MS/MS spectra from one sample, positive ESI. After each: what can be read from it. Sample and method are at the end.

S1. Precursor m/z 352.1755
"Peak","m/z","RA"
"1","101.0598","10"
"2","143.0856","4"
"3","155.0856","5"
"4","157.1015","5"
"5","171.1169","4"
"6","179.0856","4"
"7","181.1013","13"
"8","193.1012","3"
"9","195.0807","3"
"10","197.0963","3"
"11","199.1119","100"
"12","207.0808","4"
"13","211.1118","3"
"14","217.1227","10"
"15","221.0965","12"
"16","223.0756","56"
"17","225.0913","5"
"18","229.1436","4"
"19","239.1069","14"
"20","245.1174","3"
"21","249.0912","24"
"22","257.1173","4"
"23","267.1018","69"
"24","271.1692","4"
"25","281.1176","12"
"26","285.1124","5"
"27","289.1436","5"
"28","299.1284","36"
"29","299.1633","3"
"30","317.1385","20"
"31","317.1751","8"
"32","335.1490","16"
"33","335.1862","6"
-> Likely formula C18H22O6 ([M+NH4]+, ion C18H26NO6+). Retention 459 s.
Peaks:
- 101.0598 C5H9O2+
- 155.0856 C12H11+
- 157.1015 C12H13+
- 171.1169 C13H15+
- 181.1013 C14H13+
- 199.1119 C14H15O+
- 207.0808 C15H11O+
- 217.1227 C14H17O2+
- 221.0965 C16H13O+
- 223.0756 C15H11O2+
- 225.0913 C15H13O2+
- 239.1069 C16H15O2+
- 249.0912 C17H13O2+
- 267.1018 C17H15O3+ (loss of CH11NO3)
- 281.1176 C18H17O3+ (loss of H9NO3)
- 285.1124 C17H17O4+ (loss of CH9NO2)
- 289.1436 C17H21O4+ (loss of CH5NO2)
- 299.1284 C18H19O4+ (loss of 2 H2O + NH3)
- 317.1385 C18H21O5+ (loss of H2O + NH3)
- 335.1490 C18H23O6+ (loss of NH3)

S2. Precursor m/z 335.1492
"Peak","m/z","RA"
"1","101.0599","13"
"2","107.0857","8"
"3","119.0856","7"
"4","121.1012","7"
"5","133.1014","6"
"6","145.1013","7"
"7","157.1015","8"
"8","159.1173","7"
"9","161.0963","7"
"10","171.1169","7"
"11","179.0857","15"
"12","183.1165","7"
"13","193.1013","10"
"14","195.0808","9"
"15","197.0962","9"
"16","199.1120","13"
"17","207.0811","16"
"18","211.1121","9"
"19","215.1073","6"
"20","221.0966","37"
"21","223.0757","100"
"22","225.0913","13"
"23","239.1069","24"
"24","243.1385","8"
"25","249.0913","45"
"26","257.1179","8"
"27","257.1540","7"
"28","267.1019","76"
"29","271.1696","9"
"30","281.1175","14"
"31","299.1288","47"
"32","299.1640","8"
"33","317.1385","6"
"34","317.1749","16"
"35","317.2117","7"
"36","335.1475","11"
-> Composition C18H23O6+; not identified further. Retention 461 s.
Peaks:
- 101.0599 C5H9O2+
- 107.0857 C8H11+
- 119.0856 C9H11+
- 121.1012 C9H13+
- 133.1014 C10H13+
- 145.1013 C11H13+
- 157.1015 C12H13+
- 159.1173 C12H15+
- 161.0963 C11H13O+
- 171.1169 C13H15+
- 179.0857 C14H11+
- 183.1165 C14H15+
- 193.1013 C15H13+
- 197.0962 C14H13O+
- 199.1120 C14H15O+
- 207.0811 C15H11O+
- 211.1121 C15H15O+
- 215.1073 C14H15O2+
- 221.0966 C16H13O+
- 223.0757 C15H11O2+
- 225.0913 C15H13O2+
- 239.1069 C16H15O2+ (loss of C2H8O4)
- 243.1385 C16H19O2+ (loss of C2H4O4)
- 249.0913 C17H13O2+ (loss of CH10O4)
- 257.1179 C16H17O3+ (loss of C2H6O3)
- 257.1540 C17H21O2+ (loss of CH2O4)
- 267.1019 C17H15O3+ (loss of CH8O3)
- 281.1175 C18H17O3+ (loss of 3 H2O)
- 299.1288 C18H19O4+ (loss of 2 H2O)
- 317.1385 C18H21O5+ (loss of H2O)
- 335.1475 C18H23O6+ (precursor)

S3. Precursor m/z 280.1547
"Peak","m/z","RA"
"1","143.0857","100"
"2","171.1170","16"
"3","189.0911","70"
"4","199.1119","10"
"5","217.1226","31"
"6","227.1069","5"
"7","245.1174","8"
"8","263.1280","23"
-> Likely formula C15H18O4 ([M+NH4]+, ion C15H22NO4+). Retention 458 s.
Peaks:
- 143.0857 C11H11+
- 171.1170 C13H15+
- 189.0911 C12H13O2+ (loss of C3H9NO2)
- 199.1119 C14H15O+ (loss of CH7NO3)
- 217.1226 C14H17O2+ (loss of CH5NO2)
- 227.1069 C15H15O2+ (loss of 2 H2O + NH3)
- 245.1174 C15H17O3+ (loss of H2O + NH3)
- 263.1280 C15H19O4+ (loss of NH3)

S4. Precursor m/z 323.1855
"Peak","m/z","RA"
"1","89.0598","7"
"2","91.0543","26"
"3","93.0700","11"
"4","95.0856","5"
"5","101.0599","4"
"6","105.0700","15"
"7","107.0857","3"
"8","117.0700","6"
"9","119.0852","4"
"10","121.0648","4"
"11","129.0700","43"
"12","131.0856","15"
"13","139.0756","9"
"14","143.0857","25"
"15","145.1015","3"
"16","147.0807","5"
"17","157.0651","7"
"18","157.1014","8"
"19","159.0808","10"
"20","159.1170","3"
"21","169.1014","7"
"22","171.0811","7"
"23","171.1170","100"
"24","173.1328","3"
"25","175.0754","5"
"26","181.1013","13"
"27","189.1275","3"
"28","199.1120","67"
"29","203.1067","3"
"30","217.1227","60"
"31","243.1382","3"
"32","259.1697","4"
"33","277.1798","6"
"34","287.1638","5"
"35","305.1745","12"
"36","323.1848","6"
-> Composition C18H27O5+; not identified further. Retention 460 s.
Peaks:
- 91.0543 C7H7+
- 93.0700 C7H9+
- 95.0856 C7H11+
- 105.0700 C8H9+
- 117.0700 C9H9+
- 129.0700 C10H9+
- 131.0856 C10H11+
- 139.0756 C8H11O2+
- 143.0857 C11H11+
- 147.0807 C10H11O+
- 157.0651 C11H9O+
- 157.1014 C12H13+
- 159.0808 C11H11O+
- 169.1014 C13H13+
- 171.0811 C12H11O+
- 171.1170 C13H15+
- 175.0754 C11H11O2+
- 217.1227 C14H17O2+
- 277.1798 C17H25O3+ (loss of CH2O2)
- 287.1638 C18H23O3+ (loss of 2 H2O)
- 305.1745 C18H25O4+ (loss of H2O)
- 323.1848 C18H27O5+ (precursor)

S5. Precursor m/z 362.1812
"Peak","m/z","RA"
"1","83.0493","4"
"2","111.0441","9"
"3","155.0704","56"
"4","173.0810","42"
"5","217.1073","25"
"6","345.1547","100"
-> Likely formula C16H24O8 ([M+NH4]+, ion C16H28NO8+). Retention 462 s.
Peaks:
- 111.0441 C6H7O2+
- 155.0704 C8H11O3+
- 173.0810 C8H13O4+
- 217.1073 C10H17O5+
- 345.1547 C16H25O8+ (loss of NH3)
Possible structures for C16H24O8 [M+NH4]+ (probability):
- 1,4,11,14-tetraoxacycloicosane-5,10,15,20-tetrone, O=C1CCCCC(=O)OCCOC(=O)CCCCC(=O)OCCO1 (0.44)
- 1,6,11,16-tetraoxacycloicosane-2,5,12,15-tetrone, O=C1CCC(=O)OCCCCOC(=O)CCC(=O)OCCCCO1 (0.03)
- other (0.53)

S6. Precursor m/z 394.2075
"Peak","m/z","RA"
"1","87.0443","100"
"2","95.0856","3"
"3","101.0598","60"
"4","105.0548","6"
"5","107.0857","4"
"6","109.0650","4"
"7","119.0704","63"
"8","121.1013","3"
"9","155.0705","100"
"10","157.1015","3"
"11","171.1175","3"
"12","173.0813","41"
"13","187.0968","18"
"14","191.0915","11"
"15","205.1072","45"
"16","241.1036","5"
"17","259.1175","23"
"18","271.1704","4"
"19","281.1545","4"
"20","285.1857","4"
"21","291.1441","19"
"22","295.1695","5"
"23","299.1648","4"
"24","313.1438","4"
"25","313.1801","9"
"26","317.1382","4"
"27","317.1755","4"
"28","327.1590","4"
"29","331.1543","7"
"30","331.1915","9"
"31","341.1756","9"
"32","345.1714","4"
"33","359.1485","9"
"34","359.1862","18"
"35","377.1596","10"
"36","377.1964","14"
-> Likely formula C17H28O9 ([M+NH4]+, ion C17H32NO9+). Retention 459 s.
Peaks:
- 87.0443 C4H7O2+
- 101.0598 C5H9O2+
- 105.0548 C4H9O3+
- 107.0857 C8H11+
- 119.0704 C5H11O3+
- 155.0705 C8H11O3+
- 173.0813 C8H13O4+
- 187.0968 C9H15O4+
- 191.0915 C8H15O5+
- 205.1072 C9H17O5+
- 259.1175 C12H19O6+
- 291.1441 C13H23O7+

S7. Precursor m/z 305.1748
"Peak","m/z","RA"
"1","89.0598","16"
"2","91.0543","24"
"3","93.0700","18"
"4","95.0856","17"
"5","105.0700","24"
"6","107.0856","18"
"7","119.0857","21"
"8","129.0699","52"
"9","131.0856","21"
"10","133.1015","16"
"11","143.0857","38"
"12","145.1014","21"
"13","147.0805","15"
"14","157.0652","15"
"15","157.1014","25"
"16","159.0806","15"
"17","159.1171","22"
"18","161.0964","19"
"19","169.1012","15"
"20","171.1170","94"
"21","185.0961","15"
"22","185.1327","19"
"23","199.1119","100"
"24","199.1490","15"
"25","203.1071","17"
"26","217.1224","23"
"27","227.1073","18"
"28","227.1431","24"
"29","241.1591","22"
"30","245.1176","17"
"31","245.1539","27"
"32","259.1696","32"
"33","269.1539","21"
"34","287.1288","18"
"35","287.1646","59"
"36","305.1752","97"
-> Composition C18H25O4+; not identified further. Retention 462 s.
Peaks:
- 91.0543 C7H7+
- 93.0700 C7H9+
- 95.0856 C7H11+
- 105.0700 C8H9+
- 107.0856 C8H11+
- 119.0857 C9H11+
- 129.0699 C10H9+
- 131.0856 C10H11+
- 133.1015 C10H13+
- 143.0857 C11H11+
- 145.1014 C11H13+
- 147.0805 C10H11O+
- 157.0652 C11H9O+
- 157.1014 C12H13+
- 159.0806 C11H11O+
- 159.1171 C12H15+
- 161.0964 C11H13O+
- 169.1012 C13H13+
- 171.1170 C13H15+
- 185.0961 C13H13O+
- 185.1327 C14H17+
- 199.1119 C14H15O+
- 199.1490 C15H19+
- 203.1071 C13H15O2+
- 217.1224 C14H17O2+ (loss of C4H8O2)
- 227.1073 C15H15O2+ (loss of C3H10O2)
- 227.1431 C16H19O+ (loss of C2H6O3)
- 241.1591 C17H21O+ (loss of CH2O2 + H2O)
- 245.1176 C15H17O3+ (loss of C3H8O)
- 245.1539 C16H21O2+ (loss of C2H4O2)
- 259.1696 C17H23O2+ (loss of CH2O2)
- 269.1539 C18H21O2+ (loss of 2 H2O)
- 287.1646 C18H23O3+ (loss of H2O)
- 305.1752 C18H25O4+ (precursor)

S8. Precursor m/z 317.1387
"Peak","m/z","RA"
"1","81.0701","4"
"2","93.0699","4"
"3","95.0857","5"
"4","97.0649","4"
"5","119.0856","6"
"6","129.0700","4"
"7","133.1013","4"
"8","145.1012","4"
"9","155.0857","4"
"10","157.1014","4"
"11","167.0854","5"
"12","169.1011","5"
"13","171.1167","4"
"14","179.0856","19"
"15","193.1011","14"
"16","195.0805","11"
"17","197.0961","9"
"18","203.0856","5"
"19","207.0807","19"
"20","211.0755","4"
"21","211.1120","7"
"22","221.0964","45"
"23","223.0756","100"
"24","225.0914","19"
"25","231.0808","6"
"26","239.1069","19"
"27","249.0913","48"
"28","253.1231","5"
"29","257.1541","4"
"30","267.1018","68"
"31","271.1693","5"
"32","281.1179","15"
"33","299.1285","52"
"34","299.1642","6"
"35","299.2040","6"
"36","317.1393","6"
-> Composition C18H21O5+; not identified further. Retention 463 s.
Peaks:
- 95.0857 C7H11+
- 119.0856 C9H11+
- 129.0700 C10H9+
- 145.1012 C11H13+
- 167.0854 C13H11+
- 169.1011 C13H13+
- 179.0856 C14H11+
- 193.1011 C15H13+
- 195.0805 C14H11O+
- 197.0961 C14H13O+
- 203.0856 C16H11+
- 207.0807 C15H11O+
- 211.1120 C15H15O+
- 221.0964 C16H13O+ (loss of C2H8O4)
- 223.0756 C15H11O2+ (loss of C3H10O3)
- 225.0914 C15H13O2+ (loss of C3H8O3)
- 231.0808 C17H11O+ (loss of CH10O4)
- 239.1069 C16H15O2+ (loss of C2H6O3)
- 249.0913 C17H13O2+ (loss of CH8O3)
- 253.1231 C17H17O2+ (loss of CH2O2 + H2O)
- 267.1018 C17H15O3+ (loss of CH6O2)
- 281.1179 C18H17O3+ (loss of 2 H2O)
- 299.1285 C18H19O4+ (loss of H2O)
- 317.1393 C18H21O5+ (precursor)

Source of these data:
Source given for the study: environmental samples
Mass spectrometer: Q Exactive
Study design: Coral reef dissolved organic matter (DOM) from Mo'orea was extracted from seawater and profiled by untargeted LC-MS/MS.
Material: seawater DOM (PPL extract)
Method: Q Exactive LC-MS/MS, PPL extract
Setting: coral reef, Mo'orea
Project: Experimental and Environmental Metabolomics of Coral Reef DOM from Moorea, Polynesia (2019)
